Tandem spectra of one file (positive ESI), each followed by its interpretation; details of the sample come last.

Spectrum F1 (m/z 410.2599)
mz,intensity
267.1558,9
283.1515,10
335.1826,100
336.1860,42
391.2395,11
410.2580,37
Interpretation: No annotation. RT = 5.9 min

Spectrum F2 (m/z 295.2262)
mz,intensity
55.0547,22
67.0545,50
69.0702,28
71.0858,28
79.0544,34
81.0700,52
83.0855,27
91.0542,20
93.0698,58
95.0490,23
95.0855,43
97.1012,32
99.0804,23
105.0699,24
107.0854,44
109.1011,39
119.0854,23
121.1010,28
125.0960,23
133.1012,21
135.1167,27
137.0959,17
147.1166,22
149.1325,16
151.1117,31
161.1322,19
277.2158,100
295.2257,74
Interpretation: Composition C18H31O3+; not identified further. Estimated probability 1.00. RT = 5.6 min.
Annotated peaks: 55.0547 C4H7+; 67.0545 C5H7+; 69.0702 C5H9+; 71.0858 C5H11+; 79.0544 C6H7+; 81.0700 C6H9+; 83.0855 C6H11+; 91.0542 C7H7+; 93.0698 C7H9+; 95.0490 C6H7O+; 95.0855 C7H11+; 97.1012 C7H13+; 99.0804 C6H11O+; 105.0699 C8H9+; 107.0854 C8H11+; 109.1011 C8H13+; 119.0854 C9H11+; 121.1010 C9H13+; 125.0960 C8H13O+; 133.1012 C10H13+; 135.1167 C10H15+; 137.0959 C9H13O+; 147.1166 C11H15+; 149.1325 C11H17+; 151.1117 C10H15O+; 161.1322 C12H17+; 277.2158 C18H29O2+ (H2O lost); 295.2257 C18H31O3+ (precursor)

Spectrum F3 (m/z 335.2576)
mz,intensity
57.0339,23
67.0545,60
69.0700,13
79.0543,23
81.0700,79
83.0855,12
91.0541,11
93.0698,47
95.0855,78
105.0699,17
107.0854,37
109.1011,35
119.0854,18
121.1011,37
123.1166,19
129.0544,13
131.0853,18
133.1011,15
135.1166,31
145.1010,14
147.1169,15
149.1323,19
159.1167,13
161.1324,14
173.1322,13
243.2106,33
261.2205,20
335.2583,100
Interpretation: Composition C21H35O3+; not identified further. Estimated probability 1.00. RT = 5.8 min.
Annotated peaks: 57.0339 C3H5O+; 67.0545 C5H7+; 69.0700 C5H9+; 79.0543 C6H7+; 81.0700 C6H9+; 83.0855 C6H11+; 91.0541 C7H7+; 93.0698 C7H9+; 95.0855 C7H11+; 105.0699 C8H9+; 107.0854 C8H11+; 109.1011 C8H13+; 119.0854 C9H11+; 121.1011 C9H13+; 123.1166 C9H15+; 129.0544 C6H9O3+; 131.0853 C10H11+; 133.1011 C10H13+; 135.1166 C10H15+; 145.1010 C11H13+; 147.1169 C11H15+; 149.1323 C11H17+; 159.1167 C12H15+; 161.1324 C12H17+; 173.1322 C13H17+; 243.2106 C18H27+ (C3H8O3 lost); 261.2205 C18H29O+ (C3H6O2 lost); 335.2583 C21H35O3+ (precursor)

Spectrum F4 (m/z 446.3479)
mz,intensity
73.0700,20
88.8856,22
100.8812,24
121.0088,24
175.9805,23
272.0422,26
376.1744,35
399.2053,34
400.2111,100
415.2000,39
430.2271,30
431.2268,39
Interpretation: Not annotated. RT = 5.9 min

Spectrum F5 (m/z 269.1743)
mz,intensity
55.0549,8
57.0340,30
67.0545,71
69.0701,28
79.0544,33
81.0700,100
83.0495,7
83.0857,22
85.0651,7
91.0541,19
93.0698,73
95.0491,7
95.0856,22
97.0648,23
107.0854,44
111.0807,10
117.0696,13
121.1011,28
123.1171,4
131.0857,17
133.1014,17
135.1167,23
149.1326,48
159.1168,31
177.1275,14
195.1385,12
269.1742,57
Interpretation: Composition C15H25O4+; not identified further. Estimated probability 1.00. RT = 5.9 min.
Annotated peaks: 55.0549 C4H7+; 57.0340 C3H5O+; 67.0545 C5H7+; 69.0701 C5H9+; 79.0544 C6H7+; 81.0700 C6H9+; 83.0495 C5H7O+; 83.0857 C6H11+; 85.0651 C5H9O+; 91.0541 C7H7+; 93.0698 C7H9+; 95.0491 C6H7O+; 95.0856 C7H11+; 97.0648 C6H9O+; 107.0854 C8H11+; 111.0807 C7H11O+; 117.0696 C9H9+; 121.1011 C9H13+; 123.1171 C9H15+; 131.0857 C10H11+; 133.1014 C10H13+; 135.1167 C10H15+; 149.1326 C11H17+; 159.1168 C12H15+; 177.1275 C12H17O+ (C3H8O3 lost); 195.1385 C12H19O2+ (C3H6O2 lost); 269.1742 C15H25O4+ (precursor)

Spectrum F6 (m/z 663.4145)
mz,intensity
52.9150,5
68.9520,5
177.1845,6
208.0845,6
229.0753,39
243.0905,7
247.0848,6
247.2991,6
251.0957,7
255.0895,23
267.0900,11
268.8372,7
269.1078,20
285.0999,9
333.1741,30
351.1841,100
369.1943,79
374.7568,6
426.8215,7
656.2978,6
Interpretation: Unknown. RT = 5.6 min

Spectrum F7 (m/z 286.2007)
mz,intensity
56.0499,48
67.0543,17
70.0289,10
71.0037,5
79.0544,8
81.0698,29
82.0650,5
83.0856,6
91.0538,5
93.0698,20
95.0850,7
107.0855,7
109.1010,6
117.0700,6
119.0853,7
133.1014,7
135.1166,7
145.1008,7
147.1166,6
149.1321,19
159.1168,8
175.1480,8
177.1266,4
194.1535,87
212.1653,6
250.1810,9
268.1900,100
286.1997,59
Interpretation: Composition C15H28NO4+; not identified further. Estimated probability 0.99. RT = 6.0 min.
Annotated peaks: 56.0499 C3H6N+; 67.0543 C5H7+; 70.0289 C3H4NO+; 79.0544 C6H7+; 81.0698 C6H9+; 82.0650 C5H8N+; 83.0856 C6H11+; 91.0538 C7H7+; 93.0698 C7H9+; 95.0850 C7H11+; 107.0855 C8H11+; 109.1010 C8H13+; 117.0700 C9H9+; 119.0853 C9H11+; 133.1014 C10H13+; 135.1166 C10H15+; 145.1008 C11H13+; 147.1166 C11H15+; 149.1321 C11H17+; 159.1168 C12H15+; 175.1480 C13H19+; 177.1266 C12H17O+; 194.1535 C12H20NO+ (C3H8O3 lost); 268.1900 C15H26NO3+ (H2O lost); 286.1997 C15H28NO4+ (precursor)

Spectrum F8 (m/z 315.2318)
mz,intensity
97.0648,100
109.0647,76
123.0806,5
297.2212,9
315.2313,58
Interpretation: Composition C21H31O2+; not identified further. Likely class: Steroids and steroid derivatives. Estimated probability 1.00. RT = 5.9 min.
Annotated peaks: 97.0648 C6H9O+; 109.0647 C7H9O+; 123.0806 C8H11O+; 297.2212 C21H29O+ (H2O lost); 315.2313 C21H31O2+ (precursor)

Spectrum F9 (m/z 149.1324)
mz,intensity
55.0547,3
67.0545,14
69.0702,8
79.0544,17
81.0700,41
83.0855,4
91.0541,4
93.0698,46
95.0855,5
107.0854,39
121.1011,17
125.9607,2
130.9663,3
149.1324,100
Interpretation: Composition C11H17+; not identified further. Estimated probability 1.00. RT = 5.7 min.
Annotated peaks: 55.0547 C4H7+ (C7H10 lost); 67.0545 C5H7+ (C6H10 lost); 69.0702 C5H9+ (C6H8 lost); 79.0544 C6H7+ (C5H10 lost); 81.0700 C6H9+ (C5H8 lost); 83.0855 C6H11+ (C5H6 lost); 91.0541 C7H7+ (C4H10 lost); 93.0698 C7H9+ (C4H8 lost); 95.0855 C7H11+ (C4H6 lost); 107.0854 C8H11+ (C3H6 lost); 121.1011 C9H13+ (C2H4 lost); 149.1324 C11H17+ (precursor)

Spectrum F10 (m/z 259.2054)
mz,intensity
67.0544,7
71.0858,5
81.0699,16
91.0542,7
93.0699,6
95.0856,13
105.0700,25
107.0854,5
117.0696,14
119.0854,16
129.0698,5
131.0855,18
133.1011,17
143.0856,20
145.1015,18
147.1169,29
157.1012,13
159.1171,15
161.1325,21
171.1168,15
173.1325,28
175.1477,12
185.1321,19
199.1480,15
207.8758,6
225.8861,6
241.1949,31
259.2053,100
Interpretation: Composition C18H27O+; not identified further. Likely class: Fatty Acyls. Estimated probability 1.00. RT = 5.8 min.
Annotated peaks: 67.0544 C5H7+; 71.0858 C5H11+; 81.0699 C6H9+; 91.0542 C7H7+; 93.0699 C7H9+; 95.0856 C7H11+; 105.0700 C8H9+; 107.0854 C8H11+; 117.0696 C9H9+; 119.0854 C9H11+; 129.0698 C10H9+; 131.0855 C10H11+; 133.1011 C10H13+; 143.0856 C11H11+; 145.1015 C11H13+; 147.1169 C11H15+; 157.1012 C12H13+; 159.1171 C12H15+; 161.1325 C12H17+ (C6H10O lost); 171.1168 C13H15+ (C5H12O lost); 173.1325 C13H17+ (C5H10O lost); 175.1477 C13H19+ (C5H8O lost); 185.1321 C14H17+ (C4H10O lost); 199.1480 C15H19+ (C3H8O lost); 241.1949 C18H25+ (H2O lost); 259.2053 C18H27O+ (precursor)

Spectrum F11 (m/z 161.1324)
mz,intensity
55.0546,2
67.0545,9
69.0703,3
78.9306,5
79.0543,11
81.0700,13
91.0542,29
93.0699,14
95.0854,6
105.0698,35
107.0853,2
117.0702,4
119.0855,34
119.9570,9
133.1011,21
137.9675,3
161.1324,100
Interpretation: Composition C12H17+; not identified further. Estimated probability 0.99. RT = 5.8 min.
Annotated peaks: 55.0546 C4H7+; 67.0545 C5H7+ (C7H10 lost); 69.0703 C5H9+ (C7H8 lost); 79.0543 C6H7+ (C6H10 lost); 81.0700 C6H9+ (C6H8 lost); 91.0542 C7H7+ (C5H10 lost); 93.0699 C7H9+ (C5H8 lost); 95.0854 C7H11+ (C5H6 lost); 105.0698 C8H9+ (C4H8 lost); 107.0853 C8H11+ (C4H6 lost); 117.0702 C9H9+ (C3H8 lost); 119.0855 C9H11+ (C3H6 lost); 133.1011 C10H13+ (C2H4 lost); 161.1324 C12H17+ (precursor)

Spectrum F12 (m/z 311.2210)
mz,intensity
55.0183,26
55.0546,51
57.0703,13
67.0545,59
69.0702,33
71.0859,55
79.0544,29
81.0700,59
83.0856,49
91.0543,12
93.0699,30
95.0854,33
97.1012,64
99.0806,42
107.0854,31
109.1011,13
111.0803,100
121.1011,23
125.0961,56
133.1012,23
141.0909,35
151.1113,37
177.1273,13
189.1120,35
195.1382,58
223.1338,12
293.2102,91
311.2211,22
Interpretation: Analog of FA 18:3;O; mass difference +15.9949, +O. Likely C18H30O4, observed as [M+H]+. The formula is firmer than the structure. RT = 5.7 min.
Annotated peaks: 55.0546 C4H7+; 57.0703 C4H9+; 67.0545 C5H7+; 69.0702 C5H9+; 71.0859 C5H11+; 79.0544 C6H7+; 81.0700 C6H9+; 83.0856 C6H11+; 91.0543 C7H7+; 93.0699 C7H9+; 95.0854 C7H11+; 97.1012 C7H13+; 99.0806 C6H11O+; 107.0854 C8H11+; 109.1011 C8H13+; 111.0803 C7H11O+; 121.1011 C9H13+; 125.0961 C8H13O+; 133.1012 C10H13+; 141.0909 C8H13O2+; 151.1113 C10H15O+; 177.1273 C12H17O+; 195.1382 C12H19O2+; 293.2102 C18H29O3+ (H2O lost); 311.2211 C18H31O4+ (precursor)

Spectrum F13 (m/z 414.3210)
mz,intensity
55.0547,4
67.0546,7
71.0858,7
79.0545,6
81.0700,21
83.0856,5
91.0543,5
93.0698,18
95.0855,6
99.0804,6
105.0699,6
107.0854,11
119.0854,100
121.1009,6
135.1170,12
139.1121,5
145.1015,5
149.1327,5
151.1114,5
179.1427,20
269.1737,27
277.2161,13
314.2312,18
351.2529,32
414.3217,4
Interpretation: Composition C23H44NO5+; not identified further. Estimated probability 0.96. RT = 6.0 min.
Annotated peaks: 55.0547 C4H7+; 67.0546 C5H7+; 71.0858 C5H11+; 79.0545 C6H7+; 81.0700 C6H9+; 83.0856 C6H11+; 91.0543 C7H7+; 93.0698 C7H9+; 95.0855 C7H11+; 99.0804 C6H11O+; 105.0699 C8H9+; 107.0854 C8H11+; 119.0854 C9H11+; 121.1009 C9H13+; 135.1170 C10H15+; 139.1121 C9H15O+; 145.1015 C11H13+; 149.1327 C11H17+; 151.1114 C10H15O+; 179.1427 C12H19O+; 269.1737 C15H25O4+; 314.2312 C17H32NO4+; 351.2529 C21H35O4+ (C2H9NO lost); 414.3217 C23H44NO5+ (precursor)

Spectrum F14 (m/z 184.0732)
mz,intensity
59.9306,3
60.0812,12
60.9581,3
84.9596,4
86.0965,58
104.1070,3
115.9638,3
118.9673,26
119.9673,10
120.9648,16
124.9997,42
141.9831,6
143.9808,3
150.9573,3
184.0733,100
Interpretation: Composition C5H15NO4P+; not identified further. Likely class: Organonitrogen compounds. Estimated probability 1.00. RT = 5.9 min.
Annotated peaks: 60.0812 C3H10N+; 86.0965 C5H12N+ (H3PO4 lost); 104.1070 C5H14NO+ (HPO3 lost); 124.9997 C2H6O4P+ (C3H9N lost); 184.0733 C5H15NO4P+ (precursor)

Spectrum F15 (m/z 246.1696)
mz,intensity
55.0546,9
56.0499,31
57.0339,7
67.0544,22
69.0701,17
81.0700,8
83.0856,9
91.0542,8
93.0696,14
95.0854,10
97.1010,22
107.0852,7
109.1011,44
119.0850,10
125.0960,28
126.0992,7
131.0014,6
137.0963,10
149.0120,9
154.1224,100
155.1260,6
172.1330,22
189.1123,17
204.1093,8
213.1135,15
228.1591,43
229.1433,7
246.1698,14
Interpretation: Composition C12H24NO4+; not identified further. Estimated probability 1.00. RT = 6.0 min.
Annotated peaks: 55.0546 C4H7+; 56.0499 C3H6N+; 57.0339 C3H5O+; 67.0544 C5H7+; 69.0701 C5H9+; 81.0700 C6H9+; 83.0856 C6H11+; 91.0542 C7H7+; 93.0696 C7H9+; 95.0854 C7H11+; 97.1010 C7H13+; 107.0852 C8H11+; 109.1011 C8H13+; 119.0850 C9H11+; 125.0960 C8H13O+; 137.0963 C9H13O+; 154.1224 C9H16NO+ (C3H8O3 lost); 172.1330 C9H18NO2+ (C3H6O2 lost); 189.1123 C9H17O4+ (C3H7N lost); 228.1591 C12H22NO3+ (H2O lost); 229.1433 C12H21O4+ (NH3 lost); 246.1698 C12H24NO4+ (precursor)

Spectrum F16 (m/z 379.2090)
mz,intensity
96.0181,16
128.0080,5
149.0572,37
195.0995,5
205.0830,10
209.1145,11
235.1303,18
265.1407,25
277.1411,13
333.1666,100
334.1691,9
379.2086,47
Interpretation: Likely formula C19H32O6 ([M+Na]+, ion C19H32NaO6+). Estimated probability 0.95. RT = 5.7 min.
Annotated peaks: 149.0572 C7H10NaO2+; 195.0995 C9H16NaO3+; 205.0830 C10H14NaO3+; 209.1145 C10H18NaO3+; 235.1303 C12H20NaO3+; 265.1407 C13H22NaO4+; 277.1411 C14H22NaO4+; 333.1666 C17H26NaO5+ (C2H6O lost); 379.2086 C19H32NaO6+ (precursor)

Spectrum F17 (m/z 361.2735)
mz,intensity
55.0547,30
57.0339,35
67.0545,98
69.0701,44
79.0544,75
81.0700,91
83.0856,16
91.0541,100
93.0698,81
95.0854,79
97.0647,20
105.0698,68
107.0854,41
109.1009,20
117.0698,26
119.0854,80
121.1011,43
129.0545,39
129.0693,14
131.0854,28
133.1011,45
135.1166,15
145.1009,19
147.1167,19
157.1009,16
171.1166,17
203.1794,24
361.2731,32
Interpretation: Composition C23H37O3+; not identified further. Estimated probability 1.00. RT = 5.9 min.
Annotated peaks: 55.0547 C4H7+; 57.0339 C3H5O+; 67.0545 C5H7+; 69.0701 C5H9+; 79.0544 C6H7+; 81.0700 C6H9+; 83.0856 C6H11+; 91.0541 C7H7+; 93.0698 C7H9+; 95.0854 C7H11+; 97.0647 C6H9O+; 105.0698 C8H9+; 107.0854 C8H11+; 109.1009 C8H13+; 117.0698 C9H9+; 119.0854 C9H11+; 121.1011 C9H13+; 129.0545 C6H9O3+; 129.0693 C10H9+; 131.0854 C10H11+; 133.1011 C10H13+; 135.1166 C10H15+; 145.1009 C11H13+; 147.1167 C11H15+; 157.1009 C12H13+; 171.1166 C13H15+; 203.1794 C15H23+; 361.2731 C23H37O3+ (precursor)

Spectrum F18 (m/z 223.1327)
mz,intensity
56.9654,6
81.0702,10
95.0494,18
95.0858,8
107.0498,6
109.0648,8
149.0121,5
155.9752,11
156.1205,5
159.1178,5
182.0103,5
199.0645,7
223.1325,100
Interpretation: Composition C13H19O3+; not identified further. Estimated probability 0.96. RT = 5.7 min.
Annotated peaks: 81.0702 C6H9+; 95.0494 C6H7O+; 95.0858 C7H11+; 107.0498 C7H7O+; 109.0648 C7H9O+; 223.1325 C13H19O3+ (precursor)

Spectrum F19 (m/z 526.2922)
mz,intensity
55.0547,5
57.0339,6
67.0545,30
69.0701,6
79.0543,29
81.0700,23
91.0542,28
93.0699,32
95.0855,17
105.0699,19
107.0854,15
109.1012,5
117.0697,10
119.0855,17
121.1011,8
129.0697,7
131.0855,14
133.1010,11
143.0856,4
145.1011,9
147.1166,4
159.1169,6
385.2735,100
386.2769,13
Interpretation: LPE 22:6, C27H44NO7P, [M+H]+; lysophosphatidylethanolamine by its class-specific fragments. The chain is known only by its carbons and double bonds. RT = 5.9 min.
Annotated peaks: 55.0547 C4H7+; 57.0339 C3H5O+; 67.0545 C5H7+; 69.0701 C5H9+; 79.0543 C6H7+; 81.0700 C6H9+; 91.0542 C7H7+; 93.0699 C7H9+; 95.0855 C7H11+; 105.0699 C8H9+; 107.0854 C8H11+; 109.1012 C8H13+; 117.0697 C9H9+; 119.0855 C9H11+; 121.1011 C9H13+; 129.0697 C10H9+; 131.0855 C10H11+; 133.1010 C10H13+; 143.0856 C11H11+; 145.1011 C11H13+; 147.1166 C11H15+; 159.1169 C12H15+; 385.2735 C25H37O3+

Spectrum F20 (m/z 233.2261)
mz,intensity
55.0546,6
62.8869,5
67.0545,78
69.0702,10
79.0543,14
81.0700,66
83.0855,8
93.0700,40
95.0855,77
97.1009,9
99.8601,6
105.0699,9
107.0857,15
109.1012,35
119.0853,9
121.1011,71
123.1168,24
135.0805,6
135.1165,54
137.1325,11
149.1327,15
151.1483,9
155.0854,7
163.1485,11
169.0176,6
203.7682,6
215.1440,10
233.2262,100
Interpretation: Composition C17H29+; not identified further. Estimated probability 1.00. RT = 5.8 min.
Annotated peaks: 55.0546 C4H7+; 67.0545 C5H7+; 69.0702 C5H9+; 79.0543 C6H7+; 81.0700 C6H9+; 83.0855 C6H11+; 93.0700 C7H9+; 95.0855 C7H11+; 97.1009 C7H13+; 105.0699 C8H9+; 107.0857 C8H11+; 109.1012 C8H13+; 119.0853 C9H11+; 121.1011 C9H13+; 123.1168 C9H15+; 135.1165 C10H15+ (C7H14 lost); 137.1325 C10H17+ (C7H12 lost); 149.1327 C11H17+ (C6H12 lost); 151.1483 C11H19+ (C6H10 lost); 163.1485 C12H19+ (C5H10 lost); 233.2262 C17H29+ (precursor)

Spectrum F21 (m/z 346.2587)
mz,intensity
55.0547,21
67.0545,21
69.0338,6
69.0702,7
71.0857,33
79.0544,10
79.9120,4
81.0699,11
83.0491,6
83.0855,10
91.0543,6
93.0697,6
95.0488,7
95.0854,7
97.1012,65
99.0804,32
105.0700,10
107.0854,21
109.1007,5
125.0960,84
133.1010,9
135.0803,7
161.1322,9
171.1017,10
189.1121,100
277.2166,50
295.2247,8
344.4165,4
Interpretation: Composition C18H36NO5+; not identified further. Estimated probability 0.91. RT = 5.7 min.
Annotated peaks: 55.0547 C4H7+; 67.0545 C5H7+; 69.0338 C4H5O+; 69.0702 C5H9+; 71.0857 C5H11+; 79.0544 C6H7+; 81.0699 C6H9+; 83.0491 C5H7O+; 83.0855 C6H11+; 91.0543 C7H7+; 93.0697 C7H9+; 95.0488 C6H7O+; 95.0854 C7H11+; 97.1012 C7H13+; 99.0804 C6H11O+; 105.0700 C8H9+; 107.0854 C8H11+; 109.1007 C8H13+; 125.0960 C8H13O+; 133.1010 C10H13+; 135.0803 C9H11O+; 161.1322 C12H17+; 171.1017 C9H15O3+; 189.1121 C9H17O4+

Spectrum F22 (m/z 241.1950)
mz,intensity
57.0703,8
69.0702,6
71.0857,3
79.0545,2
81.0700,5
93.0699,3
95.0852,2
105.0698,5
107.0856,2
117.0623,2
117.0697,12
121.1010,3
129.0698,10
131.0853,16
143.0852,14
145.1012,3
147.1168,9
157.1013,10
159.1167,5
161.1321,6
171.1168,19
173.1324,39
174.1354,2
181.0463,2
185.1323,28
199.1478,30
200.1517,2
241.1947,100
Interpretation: Composition C18H25+; not identified further. Estimated probability 0.99. RT = 5.6 min.
Annotated peaks: 57.0703 C4H9+; 69.0702 C5H9+; 71.0857 C5H11+; 79.0545 C6H7+; 81.0700 C6H9+; 93.0699 C7H9+; 95.0852 C7H11+; 105.0698 C8H9+; 107.0856 C8H11+; 117.0697 C9H9+; 121.1010 C9H13+; 129.0698 C10H9+; 131.0853 C10H11+; 143.0852 C11H11+ (C7H14 lost); 145.1012 C11H13+ (C7H12 lost); 147.1168 C11H15+ (C7H10 lost); 157.1013 C12H13+ (C6H12 lost); 159.1167 C12H15+ (C6H10 lost); 161.1321 C12H17+ (C6H8 lost); 171.1168 C13H15+ (C5H10 lost); 173.1324 C13H17+ (C5H8 lost); 185.1323 C14H17+ (C4H8 lost); 199.1478 C15H19+ (C3H6 lost); 241.1947 C18H25+ (precursor)

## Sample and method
Source: Mus musculus
Mass spectrometer: Q Exactive
Extract: methanol-water (1:1)
Sex: female
Method: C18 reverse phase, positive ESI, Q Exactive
Material: ovary
Project: ABX 3D Mouse Plates 17-21
Tags: Antibiotics, mouse models
